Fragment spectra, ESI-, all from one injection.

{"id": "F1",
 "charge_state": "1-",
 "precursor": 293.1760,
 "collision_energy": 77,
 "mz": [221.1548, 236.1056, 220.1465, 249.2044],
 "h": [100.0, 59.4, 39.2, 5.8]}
C17H25O4-; most likely C17H26O4 as [M-H]-. No structure assigned. tR 328 s.
Chance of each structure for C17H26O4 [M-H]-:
  0.36 CC(C)(C)C1=CC(O)(CCC(=O)O)C=C(C(C)(C)C)C1=O
  0.04 CCOC(=O)C1=CC(O)(C(C)(C)C)C(=O)C(C(C)(C)C)=C1
  0.04 (3,5-ditert-butyl-4-hydroxyphenyl) 3-hydroxypropanoate, CC(C)(C)c1cc(OC(=O)CCO)cc(C(C)(C)C)c1O
  0.56 none of these
Annotated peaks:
  220.1465: C14H20O2-•
  221.1548: C14H21O2- (C3H4O2 lost)
  236.1056: C13H16O4-•

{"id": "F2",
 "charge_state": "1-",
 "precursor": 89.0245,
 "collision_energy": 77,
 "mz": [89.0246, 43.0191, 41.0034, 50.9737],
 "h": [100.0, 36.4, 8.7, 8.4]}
The ion is C3H5O3-. tR 337 s.
Annotated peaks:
  41.0034: C2HO- (CH4O2 lost)
  43.0191: C2H3O- (CH2O2 lost)
  89.0246: C3H5O3- (precursor)

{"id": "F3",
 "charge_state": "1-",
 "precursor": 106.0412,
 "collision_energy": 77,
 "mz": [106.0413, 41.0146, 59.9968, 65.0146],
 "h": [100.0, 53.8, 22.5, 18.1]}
C5H4N3-; most likely C5H5N3 as [M-H]-. No structure assigned. tR 329 s.
Annotated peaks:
  65.0146: C3HN2- (C2H3N lost)
  106.0413: C5H4N3- (precursor)

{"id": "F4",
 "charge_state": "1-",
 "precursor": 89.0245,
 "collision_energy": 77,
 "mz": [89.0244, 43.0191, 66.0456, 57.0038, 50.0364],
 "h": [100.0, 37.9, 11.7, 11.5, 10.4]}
The ion is C3H5O3-. tR 318 s.
Annotated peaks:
  43.0191: C2H3O- (CH2O2 lost)
  89.0244: C3H5O3- (precursor)

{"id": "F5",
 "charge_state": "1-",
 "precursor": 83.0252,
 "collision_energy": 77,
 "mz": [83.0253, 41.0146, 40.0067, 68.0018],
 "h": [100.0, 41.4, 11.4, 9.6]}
C3H3N2O-; most likely C3H4N2O as [M-H]-. No structure assigned. tR 318 s.
Chance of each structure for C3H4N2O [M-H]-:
  0.43 N-cyanoacetamide, CC(=O)NC#N
  0.57 none of these
Annotated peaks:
  68.0018: C2N2O-•
  83.0253: C3H3N2O- (precursor)

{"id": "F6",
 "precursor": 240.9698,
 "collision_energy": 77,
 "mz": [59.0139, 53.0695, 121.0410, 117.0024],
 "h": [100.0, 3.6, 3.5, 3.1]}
Not annotated. tR 335 s.

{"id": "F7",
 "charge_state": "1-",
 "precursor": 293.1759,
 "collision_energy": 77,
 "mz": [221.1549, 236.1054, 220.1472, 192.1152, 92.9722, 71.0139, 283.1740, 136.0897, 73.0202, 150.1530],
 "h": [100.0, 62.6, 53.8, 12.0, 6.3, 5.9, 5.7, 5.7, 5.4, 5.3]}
Unknown. tR 332 s.

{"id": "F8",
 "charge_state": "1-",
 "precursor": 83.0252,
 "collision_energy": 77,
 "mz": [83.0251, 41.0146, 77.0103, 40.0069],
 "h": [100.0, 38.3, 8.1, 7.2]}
C3H3N2O-; most likely C3H4N2O as [M-H]-. No structure assigned. tR 325 s.
Chance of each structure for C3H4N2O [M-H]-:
  0.43 N-cyanoacetamide, CC(=O)NC#N
  0.57 none of these

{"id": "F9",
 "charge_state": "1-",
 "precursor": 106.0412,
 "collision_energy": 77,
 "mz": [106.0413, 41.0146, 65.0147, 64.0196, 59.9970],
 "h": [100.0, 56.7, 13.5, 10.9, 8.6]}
C5H4N3-; most likely C5H5N3 as [M-H]-. No structure assigned. tR 324 s.
Chance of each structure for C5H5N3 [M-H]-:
  0.11 5-ethynyl-1H-imidazol-2-amine, C#Cc1cnc(N)[nH]1
  0.04 CC(CC#N)=NC#N (in silico)
  0.85 none of these
Annotated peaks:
  64.0196: C4H2N- (CH2N2 lost)
  65.0147: C3HN2- (C2H3N lost)
  106.0413: C5H4N3- (precursor)

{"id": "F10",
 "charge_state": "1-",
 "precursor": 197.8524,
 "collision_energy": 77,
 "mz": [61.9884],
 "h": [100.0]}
Unknown. tR 334 s.

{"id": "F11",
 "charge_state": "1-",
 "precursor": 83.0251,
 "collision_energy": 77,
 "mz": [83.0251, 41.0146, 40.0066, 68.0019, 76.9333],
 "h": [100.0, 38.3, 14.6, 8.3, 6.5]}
C3H3N2O-; most likely C3H4N2O as [M-H]-. No structure assigned. tR 329 s.
Chance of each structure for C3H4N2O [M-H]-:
  0.43 N-cyanoacetamide, CC(=O)NC#N
  0.57 none of these
Annotated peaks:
  68.0019: C2N2O-•
  83.0251: C3H3N2O- (precursor)

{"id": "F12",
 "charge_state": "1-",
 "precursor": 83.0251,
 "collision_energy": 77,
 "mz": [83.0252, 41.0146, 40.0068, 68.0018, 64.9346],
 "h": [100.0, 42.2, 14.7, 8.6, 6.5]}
C3H3N2O-; most likely C3H4N2O as [M-H]-. No structure assigned. tR 333 s.
Chance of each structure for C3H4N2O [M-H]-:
  0.43 N-cyanoacetamide, CC(=O)NC#N
  0.57 none of these
Annotated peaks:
  68.0018: C2N2O-•
  83.0252: C3H3N2O- (precursor)

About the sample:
Species: Escherichia coli
Instrument: Thermo Orbitrap Exploris 240
Treatment: untreated growth control
Strain: clinical isolate
Time: 2 h
Material: bacterial cell pellet
Sample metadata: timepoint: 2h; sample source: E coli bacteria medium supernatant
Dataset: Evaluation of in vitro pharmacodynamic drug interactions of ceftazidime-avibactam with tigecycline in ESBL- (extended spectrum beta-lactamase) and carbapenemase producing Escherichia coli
